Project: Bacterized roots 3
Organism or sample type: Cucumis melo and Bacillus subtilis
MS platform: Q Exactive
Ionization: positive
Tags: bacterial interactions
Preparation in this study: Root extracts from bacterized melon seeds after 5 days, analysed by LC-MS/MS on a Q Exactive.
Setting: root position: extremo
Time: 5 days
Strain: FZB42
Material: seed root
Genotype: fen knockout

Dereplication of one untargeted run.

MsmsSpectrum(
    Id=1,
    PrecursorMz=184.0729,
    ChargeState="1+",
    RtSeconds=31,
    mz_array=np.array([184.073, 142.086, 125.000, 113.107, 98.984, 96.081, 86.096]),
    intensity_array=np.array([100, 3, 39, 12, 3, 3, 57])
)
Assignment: Phosphocholine, C[N+](C)(C)CCOP(=O)([O-])O; C5H15NO4P, [M]+. No standard was run.
Candidates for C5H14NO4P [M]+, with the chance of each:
- Phosphocholine, C[N+](C)(C)CCOP(=O)([O-])O (0.94)
- something else (0.06)
Annotated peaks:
- 86.096 C5H12N+
- 98.984 H4O4P+
- 125.000 C2H6O4P+
- 184.073 C5H15NO4P+ precursor

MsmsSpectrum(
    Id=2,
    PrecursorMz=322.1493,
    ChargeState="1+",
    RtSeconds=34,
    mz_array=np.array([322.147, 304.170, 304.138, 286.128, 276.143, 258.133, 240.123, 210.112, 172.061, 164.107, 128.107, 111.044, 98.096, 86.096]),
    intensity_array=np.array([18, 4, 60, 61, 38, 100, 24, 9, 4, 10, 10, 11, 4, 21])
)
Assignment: Level 3: related to the [M+H]+ ion of a known compound, CC(C)(C)C(N)C(=O)OCC(=O)C(O)C(O)C(O)CO, with +CO (+27.9949 Da). Ion C13H24NO8+, neutral C13H23NO8. Treat the relationship as a lead only.
Annotated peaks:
- 86.096 C5H12N+
- 98.096 C6H12N+
- 128.107 C7H14NO+
- 164.107 C10H14NO+
- 210.112 C11H16NO3+
- 240.123 C12H18NO4+
- 258.133 C12H20NO5+
- 276.143 C12H22NO6+
- 286.128 C13H20NO6+
- 304.138 C13H22NO7+
- 322.147 C13H24NO8+ precursor

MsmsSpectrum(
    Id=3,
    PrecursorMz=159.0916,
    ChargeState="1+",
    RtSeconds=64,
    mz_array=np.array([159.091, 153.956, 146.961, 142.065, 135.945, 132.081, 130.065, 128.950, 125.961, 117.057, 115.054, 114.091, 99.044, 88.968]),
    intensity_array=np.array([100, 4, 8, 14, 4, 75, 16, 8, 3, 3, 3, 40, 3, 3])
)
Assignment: Composition C10H11N2+; not identified further.
Annotated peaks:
- 115.054 C9H7+
- 130.065 C9H8N+
- 132.081 C9H10N+
- 142.065 C10H8N+
- 159.091 C10H11N2+ precursor

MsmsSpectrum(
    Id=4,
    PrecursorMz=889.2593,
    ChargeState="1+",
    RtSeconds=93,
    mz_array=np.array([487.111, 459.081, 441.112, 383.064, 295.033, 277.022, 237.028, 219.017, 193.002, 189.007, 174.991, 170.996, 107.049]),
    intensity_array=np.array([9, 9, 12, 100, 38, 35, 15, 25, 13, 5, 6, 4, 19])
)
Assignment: Unassigned.

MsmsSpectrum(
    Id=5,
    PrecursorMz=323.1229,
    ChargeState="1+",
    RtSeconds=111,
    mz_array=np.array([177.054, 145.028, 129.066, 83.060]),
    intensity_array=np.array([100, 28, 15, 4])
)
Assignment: Ion C15H19N2O6+, likely [M+H]+ of C15H18N2O6; structure open. Class: Carboxylic acids and derivatives.
Annotated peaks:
- 129.066 C5H9N2O2+
- 145.028 C9H5O2+
- 177.054 C10H9O3+

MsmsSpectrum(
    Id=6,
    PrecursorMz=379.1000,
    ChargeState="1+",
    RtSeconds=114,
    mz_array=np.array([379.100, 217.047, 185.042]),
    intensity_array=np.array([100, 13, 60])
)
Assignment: Ion C16H20NaO9+, likely [M+Na]+ of C16H20O9; structure open.
Candidates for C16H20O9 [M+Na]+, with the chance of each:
- Feruloyl Hexoside, COc1cc(C=CC(=O)OC2OC(CO)C(O)C(O)C2O)ccc1O (0.13)
- COc1cc(C=CC(=O)O)ccc1OC1OC(CO)C(O)C(O)C1O (0.09)
- COc1ccc(C=CC(=O)OC2OC(CO)C(O)C(O)C2O)cc1O (0.04)
- COc1ccc(C=CC(=O)O)cc1OC1OC(CO)C(O)C(O)C1O (0.04)
- something else (0.70)
Annotated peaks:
- 185.042 C6H10NaO5+
- 217.047 C10H10NaO4+
- 379.100 C16H20NaO9+ precursor

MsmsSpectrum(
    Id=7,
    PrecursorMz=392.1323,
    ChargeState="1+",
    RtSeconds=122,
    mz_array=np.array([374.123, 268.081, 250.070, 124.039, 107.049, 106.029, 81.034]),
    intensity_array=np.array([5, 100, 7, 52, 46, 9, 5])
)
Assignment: Ion C19H22NO8+, likely [M+H]+ of C19H21NO8; structure open. Class: Organooxygen compounds.
Candidates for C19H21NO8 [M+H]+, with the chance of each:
- O=C(OCC1OC(Oc2ccccc2CO)C(O)C(O)C1O)c1cccnc1 (in silico) (0.18)
- something else (0.82)
Annotated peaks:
- 81.034 C5H5O+
- 106.029 C6H4NO+
- 107.049 C7H7O+
- 124.039 C6H6NO2+
- 250.070 C12H12NO5+
- 268.081 C12H14NO6+
- 374.123 C19H20NO7+

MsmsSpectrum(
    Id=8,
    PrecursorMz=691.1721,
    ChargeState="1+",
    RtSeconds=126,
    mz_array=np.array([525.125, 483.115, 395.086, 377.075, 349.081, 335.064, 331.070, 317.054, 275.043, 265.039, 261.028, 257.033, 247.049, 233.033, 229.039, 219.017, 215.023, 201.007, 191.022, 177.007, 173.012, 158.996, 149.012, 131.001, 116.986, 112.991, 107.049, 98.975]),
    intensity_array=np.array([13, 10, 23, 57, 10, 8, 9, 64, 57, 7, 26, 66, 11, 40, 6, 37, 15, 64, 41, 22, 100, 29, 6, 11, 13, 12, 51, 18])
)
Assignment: No annotation.
